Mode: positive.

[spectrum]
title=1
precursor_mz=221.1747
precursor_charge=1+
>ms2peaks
85.0649	10 C5H9O+
87.0805	100 C5H11O+
90.9767	82
103.0754	6 C5H11O2+
105.0908	7 C5H13O2+
117.0911	23 C6H13O2+
127.1115	4
145.1223	50 C8H17O2+
155.1543	3
221.1760	36 C11H25O4+ precursor
Interpretation: Likely formula C11H24O4 ([M+H]+, ion C11H25O4+). Class: Organooxygen compounds. (p = 0.99). RT 2.6 min.

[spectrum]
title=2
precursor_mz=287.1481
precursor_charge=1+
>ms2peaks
89.0597	100 C4H9O2+
109.0648	5 C7H9O+
113.0596	6 C6H9O2+
127.0754	7 C7H11O2+
133.0859	95 C6H13O3+
137.0598	4 C8H9O2+
153.0911	7 C9H13O2+
181.0858	5 C10H13O3+
199.0964	12 C10H15O4+
287.1493	84 C14H23O6+ precursor
Interpretation: The ion is best explained as C14H23O6+. RT 3.2 min.

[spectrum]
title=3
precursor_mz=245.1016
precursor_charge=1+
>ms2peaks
86.0965	4
89.0597	100 C4H9O2+
111.0440	48 C6H7O2+
113.0232	3
113.0597	12 C6H9O2+
129.0546	5 C6H9O3+
133.0858	56 C6H13O3+
157.0495	31 C7H9O4+
245.1020	32 C11H17O6+ precursor
Interpretation: Tentative composition C11H17O6+. (p = 0.51). RT 2.0 min.

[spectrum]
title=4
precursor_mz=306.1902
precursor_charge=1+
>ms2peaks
89.0598	35 C4H9O2+
113.0599	6 C6H9O2+
133.0859	57 C6H13O3+
201.1115	4
289.1642	100 C14H25O6+
Interpretation: Tentative composition C14H28NO6+. (p = 0.80). RT 3.3 min.

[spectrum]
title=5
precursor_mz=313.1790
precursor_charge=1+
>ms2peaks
105.0699	23 C8H9+
121.0648	23 C8H9O+
137.0961	9 C9H13O+
147.0804	6 C10H11O+
149.0962	100 C10H13O+
153.0909	10 C9H13O2+
165.0909	10 C10H13O2+
211.0755	11 C14H11O2+
229.0859	6 C14H13O3+
313.1792	62 C20H25O3+ precursor
Interpretation: Tentative composition C20H25O3+. (p = 0.75). RT 5.8 min.

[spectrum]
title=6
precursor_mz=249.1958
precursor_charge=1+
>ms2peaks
87.0917	12 C4H11N2+
163.1117	100 C11H15O+
192.1383	19 C12H18NO+
206.1543	8 C13H20NO+
249.1956	17 C15H25N2O+ precursor
Interpretation: Ion formula C15H25N2O+; adduct and structure open. (p = 0.97). RT 3.0 min.

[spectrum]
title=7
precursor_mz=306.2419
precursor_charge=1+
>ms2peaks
90.9767	6
100.0757	15 C5H10NO+
100.1118	4 C6H14N+
113.0594	33 C6H9O2+
156.1385	100 C9H18NO+
246.7710	4
264.1953	6 C16H26NO2+
268.2213	4
306.2419	20 C19H32NO2+ precursor
Interpretation: Ion formula C19H32NO2+; adduct and structure open. (p = 0.99). RT 6.5 min.

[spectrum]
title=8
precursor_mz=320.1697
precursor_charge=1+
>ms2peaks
113.0596	100 C6H9O2+
129.0549	10 C6H9O3+
Interpretation: Likely formula C14H22O7 ([M+NH4]+, ion C14H26NO7+). (p = 0.98). RT 3.4 min.
Structure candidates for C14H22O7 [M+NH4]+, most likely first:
0.15 C=C(C)C(=O)OCCOCCOCCOC(=O)CC(C)=O (in silico)
0.03 C=C(C)C(=O)OCCOCCOCCOC(=O)C(=C)CO (in silico)
0.82 other

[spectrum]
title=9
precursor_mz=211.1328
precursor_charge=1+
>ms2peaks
80.9481	26
95.0491	100 C6H7O+
105.0334	19 C7H5O+
107.0856	32 C8H11+
109.0648	43 C7H9O+
109.1012	19 C8H13+
135.0802	45 C9H11O+
135.1167	20 C10H15+
149.0596	34 C9H9O2+
165.1273	78 C11H17O+
Interpretation: Likely formula C12H18O3 ([M+H]+, ion C12H19O3+). (p = 0.77). RT 3.0 min.

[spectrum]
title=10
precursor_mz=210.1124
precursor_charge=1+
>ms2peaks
121.0841	2
165.1021	2
167.0578	12 C8H9NO3+•
182.0811	35 C9H12NO3+
193.1098	3
195.0890	36 C10H13NO3+•
210.1125	100 C11H16NO3+ precursor
Interpretation: Likely formula C11H15NO3 ([M+H]+, ion C11H16NO3+). Class: Benzene and substituted derivatives. (p = 0.99). RT 1.9 min.
Structure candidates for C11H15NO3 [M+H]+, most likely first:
0.19 CCOC(=O)c1ccc(N(C)C)c(O)c1 (in silico)
0.81 other

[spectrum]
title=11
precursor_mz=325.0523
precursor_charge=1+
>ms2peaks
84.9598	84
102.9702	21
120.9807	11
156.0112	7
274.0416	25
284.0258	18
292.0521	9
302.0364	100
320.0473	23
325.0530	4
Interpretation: Unassigned. RT 3.2 min.

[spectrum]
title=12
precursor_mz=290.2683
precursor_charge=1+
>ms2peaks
88.0756	5 C4H10NO+
90.9766	7
122.0813	6 C4H12NO3+
124.0759	2
149.0591	2
155.1073	2 C9H15O2+
242.2480	33 C15H32NO+
249.1105	2
254.2471	1 C16H32NO+
290.2688	100 C16H36NO3+ precursor
Interpretation: Tentative composition C16H36NO3+. (p = 0.64). RT 4.1 min.
Structure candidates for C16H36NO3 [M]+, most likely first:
0.25 dodecyl-hydroxy-bis(2-hydroxyethyl)azanium, CCCCCCCCCCCC[N+](O)(CCO)CCO
0.06 CCCCCCCCCCCC[N+](CO)(CO)CCO (in silico)
0.69 other

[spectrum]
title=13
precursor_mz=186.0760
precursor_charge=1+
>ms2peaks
81.0336	37 C5H5O+
97.0284	23 C5H5O2+
98.0600	31 C5H8NO+
126.0549	93 C6H8NO2+
126.0913	24
140.0705	43 C7H10NO2+
144.0655	100 C6H10NO3+
150.0549	25 C8H8NO2+
168.0654	32 C8H10NO3+
186.0765	26 C8H12NO4+ precursor
Interpretation: Ion formula C8H12NO4+; adduct and structure open. (p = 1.00). RT 0.5 min.

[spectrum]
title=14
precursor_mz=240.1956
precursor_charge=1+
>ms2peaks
111.0441	69 C6H7O2+
128.1433	10 C8H18N+
130.1591	100 C8H20N+
240.1956	9 C14H26NO2+ precursor
Interpretation: Likely formula C14H25NO2 ([M+H]+, ion C14H26NO2+). (p = 0.92). RT 4.0 min.
Structure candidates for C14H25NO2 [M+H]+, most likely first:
0.45 [5-[(octylamino)methyl]furan-2-yl]methanol, CCCCCCCCNCc1ccc(CO)o1
0.24 [5-[(dibutylamino)methyl]furan-2-yl]methanol, CCCCN(CCCC)Cc1ccc(CO)o1
0.04 [5-[[bis(2-methylpropyl)amino]methyl]furan-2-yl]methanol, CC(C)CN(Cc1ccc(CO)o1)CC(C)C
0.27 other

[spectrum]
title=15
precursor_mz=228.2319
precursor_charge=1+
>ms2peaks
81.0701	11 C6H9+
83.0857	12 C6H11+
84.0809	6 C5H10N+
95.0856	23 C7H11+
97.1012	5 C7H13+
109.1012	14 C8H13+
175.1482	14
193.1588	7
210.2217	8 C14H28N+
228.2323	100 C14H30NO+ precursor
Interpretation: Likely formula C14H29NO ([M+H]+, ion C14H30NO+). (p = 0.92). RT 3.8 min.
Structure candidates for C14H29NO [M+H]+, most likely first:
0.26 2-aminotetradec-3-en-1-ol, CCCCCCCCCCC=CC(N)CO
0.74 other

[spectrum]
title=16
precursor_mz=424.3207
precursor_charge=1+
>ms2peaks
100.1121	35 C6H14N+
163.1118	100 C11H15O+
262.2165	39 C17H28NO+
424.3211	42 C28H42NO2+ precursor
Interpretation: Likely formula C28H41NO2 ([M+H]+, ion C28H42NO2+). Class: Benzene and substituted derivatives. (p = 0.98). RT 4.8 min.
Structure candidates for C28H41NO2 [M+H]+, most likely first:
0.49 CC(C)(C)c1ccc(O)c(CN(Cc2cc(C(C)(C)C)ccc2O)C2CCCCC2)c1
0.05 Cc1cc(CN(Cc2cc(C)cc(C(C)C)c2O)C2CCCCC2)c(O)c(C(C)C)c1 (in silico)
0.46 other

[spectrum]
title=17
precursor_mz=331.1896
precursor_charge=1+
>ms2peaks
95.0492	4
111.0438	7 C6H7O2+
111.0804	7 C7H11O+
153.0910	57 C9H13O2+
163.0754	7 C10H11O2+
181.0859	100 C10H13O3+
331.1866	13 C20H27O4+ precursor
Interpretation: Ion formula C20H27O4+; adduct and structure open. (p = 0.99). RT 5.3 min.

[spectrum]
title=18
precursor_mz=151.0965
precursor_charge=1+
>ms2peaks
82.0652	4
87.0441	100 C4H7O2+
89.0597	21 C4H9O2+
100.0243	4
119.0161	9
128.0192	8
Interpretation: Ion formula C6H15O4+; adduct and structure open. Class: Organooxygen compounds. (p = 1.00). RT 0.4 min.

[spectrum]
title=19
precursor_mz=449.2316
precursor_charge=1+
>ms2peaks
177.0910	18 C11H13O2+
239.0703	13 C15H11O3+
257.0808	100 C15H13O4+
299.1270	10 C18H19O4+
323.1597	6
Interpretation: Tentative composition C28H33O5+. (p = 0.73). RT 4.8 min.

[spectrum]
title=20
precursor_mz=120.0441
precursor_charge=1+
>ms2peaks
79.0179	1 C5H3O+
92.0494	12 C6H6N+
102.0912	1
108.0444	1
110.0601	8
120.0443	100 C7H6NO+ precursor
Interpretation: Likely formula C7H5NO ([M+H]+, ion C7H6NO+). (p = 0.98). RT 3.6 min.
Structure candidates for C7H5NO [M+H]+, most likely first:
0.34 2-Hydroxybenzonitrile, N#Cc1ccccc1O
0.66 other

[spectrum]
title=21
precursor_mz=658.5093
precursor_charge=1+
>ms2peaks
85.1013	28 C6H13+
87.0441	10 C4H7O2+
89.0597	100 C4H9O2+
117.0909	8 C6H13O2+
131.0700	4 C6H11O3+
133.0859	74 C6H13O3+
177.1122	25 C8H17O4+
183.2101	4
459.2807	9
641.4809	7 C33H69O11+
Interpretation: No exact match. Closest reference: Polidocanol, CCCCCCCCCCCCOCCOCCOCCOCCOCCOCCOCCOCCOCCO ([M+NH4]+ 600.4681), shifted by +58.0419 (+C3H6O). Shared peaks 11, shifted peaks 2. Ion C33H72NO11+, neutral C33H68O11. The formula is firmer than the structure. RT 5.8 min.

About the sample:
Source: Homo sapiens
Mass spectrometer: Q Exactive
Sample: method: C18 reverse phase, ESI positive, Q Exactive; extract: methanol-water (1:1); clinical group: no disease reported; material: tooth powder
Data set: phase2 1000 teeth
Tags: Teeth, Stains
Repository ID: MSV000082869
